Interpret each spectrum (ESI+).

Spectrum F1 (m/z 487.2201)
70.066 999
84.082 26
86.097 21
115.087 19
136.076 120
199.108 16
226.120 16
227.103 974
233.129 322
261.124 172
Composition C24H31N4O7+; not identified further. Retention time: 6.1 min.
Fragment ions: 261.124 = C14H17N2O3+ | 233.129 = C13H17N2O2+ | 227.103 = C10H15N2O4+ | 136.076 = C8H10NO+ | 70.066 = C4H8N+

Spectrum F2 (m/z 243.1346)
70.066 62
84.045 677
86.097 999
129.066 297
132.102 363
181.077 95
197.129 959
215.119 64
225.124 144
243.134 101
C11H19N2O4+; most likely C11H18N2O4 as [M+H]+. No structure assigned. Likely class: Carboxylic acids and derivatives. Retention time: 6.0 min.
Structure candidates for C11H18N2O4 [M+H]+, most likely first: 0.07 3-(5-butan-2-yl-3,6-dioxopiperazin-2-yl)propanoic acid, CCC(C)C1NC(=O)C(CCC(=O)O)NC1=O | 0.06 PyroglutamylIsoleucine, CCC(C)C(NC(=O)C1CCC(=O)N1)C(=O)O | 0.05 Pyroglutamylleucine, CC(C)CC(NC(=O)C1CCC(=O)N1)C(=O)O | 0.82 not listed
Fragment ions: 243.134 = C11H19N2O4+ (precursor) | 225.124 = C11H17N2O3+ (H2O lost) | 197.129 = C10H17N2O2+ (CH2O2 lost) | 132.102 = C6H14NO2+ | 129.066 = C5H9N2O2+ | 86.097 = C5H12N+ | 84.045 = C4H6NO+ | 70.066 = C4H8N+

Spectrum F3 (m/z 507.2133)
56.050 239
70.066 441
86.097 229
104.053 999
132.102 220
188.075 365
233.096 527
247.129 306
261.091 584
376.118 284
C20H35N4O9S+; most likely C20H34N4O9S as [M+H]+. No structure assigned. Likely class: Polypeptides. Retention time: 6.1 min.
Structure candidates for C20H34N4O9S [M+H]+, most likely first: 0.05 CCC(C)C(NC(=O)C(CC(=O)O)NC(=O)C(CCC(=O)O)NC(=O)C(N)CCSC)C(=O)O (in silico) | 0.05 CSCCC(N)C(=O)NC(CCC(=O)O)C(=O)NC(CC(=O)O)C(=O)NC(CC(C)C)C(=O)O (in silico) | 0.90 not listed
Fragment ions: 376.118 = C14H22N3O7S+ | 261.091 = C10H17N2O4S+ | 247.129 = C10H19N2O5+ | 233.096 = C9H17N2O3S+ | 188.075 = C8H14NO2S+ | 132.102 = C6H14NO2+ | 104.053 = C4H10NS+ | 86.097 = C5H12N+ | 70.066 = C4H8N+ | 56.050 = C3H6N+

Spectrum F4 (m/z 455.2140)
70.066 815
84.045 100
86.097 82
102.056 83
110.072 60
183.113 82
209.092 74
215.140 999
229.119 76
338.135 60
C20H31N4O8+; most likely C20H30N4O8 as [M+H]+. No structure assigned. Retention time: 5.5 min.
Structure candidates for C20H30N4O8 [M+H]+, most likely first: 0.20 CC(C)C(NC(=O)C1CCCN1C(=O)C(CCC(=O)O)NC(=O)C1CCC(=O)N1)C(=O)O (in silico) | 0.80 not listed
Fragment ions: 338.135 = C15H20N3O6+ | 229.119 = C10H17N2O4+ | 215.140 = C10H19N2O3+ | 209.092 = C10H13N2O3+ | 183.113 = C9H15N2O2+ | 110.072 = C5H8N3+ | 102.056 = C4H8NO2+ | 86.097 = C5H12N+ | 84.045 = C4H6NO+ | 70.066 = C4H8N+

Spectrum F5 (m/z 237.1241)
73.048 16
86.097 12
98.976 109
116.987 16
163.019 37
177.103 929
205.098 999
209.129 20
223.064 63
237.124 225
Composition C12H17N2O3+; not identified further. Retention time: 5.9 min.
Fragment ions: 237.124 = C12H17N2O3+ (precursor) | 205.098 = C11H13N2O2+ (CH4O lost) | 177.103 = C10H13N2O+ (C2H4O2 lost)

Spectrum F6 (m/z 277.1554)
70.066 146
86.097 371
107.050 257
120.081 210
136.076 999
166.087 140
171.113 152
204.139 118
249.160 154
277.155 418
Composition C15H21N2O3+; not identified further. Likely class: Carboxylic acids and derivatives. Retention time: 5.8 min.
Structure candidates, most likely first: 0.11 Cyclo(Tyr-Leu), CC(C)CC1NC(=O)C(Cc2ccc(O)cc2)NC1=O as [M+H]+ | 0.11 CCC(C)C1NC(=O)C(Cc2ccc(O)cc2)NC1=O as [M+H]+ | 0.03 H-Leu-Tyr-OH, CC(C)CC(N)C(=O)NC(Cc1ccc(O)cc1)C(=O)O as [M+H-H2O]+ | 0.75 not listed
Fragment ions: 277.155 = C15H21N2O3+ (precursor) | 249.160 = C14H21N2O2+ (CO lost) | 204.139 = C13H18NO+ (C2H3NO2 lost) | 171.113 = C8H15N2O2+ | 166.087 = C9H12NO2+ | 136.076 = C8H10NO+ | 120.081 = C8H10N+ | 107.050 = C7H7O+ | 86.097 = C5H12N+ | 70.066 = C4H8N+

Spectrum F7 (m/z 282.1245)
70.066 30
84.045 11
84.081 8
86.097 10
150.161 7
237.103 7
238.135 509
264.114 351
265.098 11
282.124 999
Composition C16H16N3O2+; not identified further. Retention time: 6.0 min.
Fragment ions: 282.124 = C16H16N3O2+ (precursor) | 264.114 = C16H14N3O+ (H2O lost) | 238.135 = C15H16N3+ (CO2 lost) | 70.066 = C4H8N+

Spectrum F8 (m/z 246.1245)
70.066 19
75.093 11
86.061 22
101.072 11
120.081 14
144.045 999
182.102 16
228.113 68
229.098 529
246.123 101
C13H16N3O2+; most likely C13H15N3O2 as [M+H]+. No structure assigned. Likely class: Indoles and derivatives. Retention time: 5.8 min.
Structure candidates for C13H15N3O2 [M+H]+, most likely first: 0.21 NCCCNC(=O)C(=O)c1c[nH]c2ccccc12 (in silico) | 0.79 not listed
Fragment ions: 246.123 = C13H16N3O2+ (precursor) | 229.098 = C13H13N2O2+ (NH3 lost) | 228.113 = C13H14N3O+ (H2O lost) | 144.045 = C9H6NO+

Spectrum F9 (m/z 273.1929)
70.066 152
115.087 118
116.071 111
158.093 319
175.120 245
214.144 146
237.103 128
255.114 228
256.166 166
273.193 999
C12H25N4O3+; most likely C12H24N4O3 as [M+H]+. No structure assigned. Likely class: Carboxylic acids and derivatives. Retention time: 5.8 min.
Fragment ions: 273.193 = C12H25N4O3+ (precursor) | 256.166 = C12H22N3O3+ (NH3 lost) | 214.144 = C11H20NO3+ (CH5N3 lost) | 175.120 = C6H15N4O2+ (C6H10O lost) | 158.093 = C6H12N3O2+ | 116.071 = C5H10NO2+ | 115.087 = C5H11N2O+ | 70.066 = C4H8N+

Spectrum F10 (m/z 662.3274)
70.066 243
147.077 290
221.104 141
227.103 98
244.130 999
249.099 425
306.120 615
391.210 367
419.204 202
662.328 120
C29H44N9O9+; most likely C29H43N9O9 as [M+H]+. No structure assigned. Likely class: Polypeptides. Retention time: 5.6 min.
Structure candidates for C29H43N9O9 [M+H]+, most likely first: 0.12 CC(C)CC(NC(=O)CNC(=O)C(Cc1cnc[nH]1)NC(=O)C1CCC(=O)N1)C(=O)N1CCCC1C(=O)NC(CCC(N)=O)C(=O)O (in silico) | 0.09 CCC(C)C(NC(=O)CNC(=O)C(Cc1cnc[nH]1)NC(=O)C1CCC(=O)N1)C(=O)N1CCCC1C(=O)NC(CCC(N)=O)C(=O)O (in silico) | 0.79 not listed
Fragment ions: 662.328 = C29H44N9O9+ (precursor) | 249.099 = C11H13N4O3+ | 244.130 = C10H18N3O4+ | 227.103 = C10H15N2O4+ | 221.104 = C10H13N4O2+ | 147.077 = C5H11N2O3+ | 70.066 = C4H8N+

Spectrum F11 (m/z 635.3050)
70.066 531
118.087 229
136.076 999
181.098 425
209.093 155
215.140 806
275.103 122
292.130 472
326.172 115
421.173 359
C29H43N6O10+; most likely C29H42N6O10 as [M+H]+. No structure assigned. Likely class: Carboxylic acids and derivatives. Retention time: 5.6 min.
Structure candidates for C29H42N6O10 [M+H]+, most likely first: 0.23 CC(C)C(NC(=O)C1CCCN1C(=O)C(CCC(=O)O)NC(=O)C(CCC(N)=O)NC(=O)C(N)Cc1ccc(O)cc1)C(=O)O (in silico) | 0.77 not listed
Fragment ions: 421.173 = C19H25N4O7+ | 326.172 = C15H24N3O5+ | 292.130 = C14H18N3O4+ | 275.103 = C14H15N2O4+ | 215.140 = C10H19N2O3+ | 209.093 = C10H13N2O3+ | 181.098 = C9H13N2O2+ | 136.076 = C8H10NO+ | 118.087 = C5H12NO2+ | 70.066 = C4H8N+

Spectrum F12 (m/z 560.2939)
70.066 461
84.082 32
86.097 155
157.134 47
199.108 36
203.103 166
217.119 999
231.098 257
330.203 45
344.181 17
C24H42N5O10+; most likely C24H41N5O10 as [M+H]+. No structure assigned. Likely class: Polypeptides. Retention time: 6.0 min.
Structure candidates for C24H41N5O10 [M+H]+, most likely first: 0.20 CCC(C)C(NC(=O)C(CCC(=O)O)NC(=O)C(N)C(C)O)C(=O)N1CCCC1C(=O)NC(C(=O)O)C(C)O (in silico) | 0.80 not listed
Fragment ions: 330.203 = C15H28N3O5+ | 231.098 = C9H15N2O5+ | 217.119 = C9H17N2O4+ | 203.103 = C8H15N2O4+ | 157.134 = C8H17N2O+ | 86.097 = C5H12N+ | 70.066 = C4H8N+

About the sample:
Source: Erwinia endophytica
Mass spectrometer: Q Exactive
Preparation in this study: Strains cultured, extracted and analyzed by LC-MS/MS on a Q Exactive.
Study design: Soil bacterial isolates from a citizen-science antibiotic discovery project were grown and extracted for LC-MS/MS. The dataset was used to mine non-ribosomal peptides by matching spectra to genomes. Runs are one per strain plus blanks or controls, with no treatment groups.
Run details: strain: BSTT30
Study: Tiny Earth JGI strains Batch 1
Keywords: Tiny Earth, JGI, Antibiotic Discovery
Accession: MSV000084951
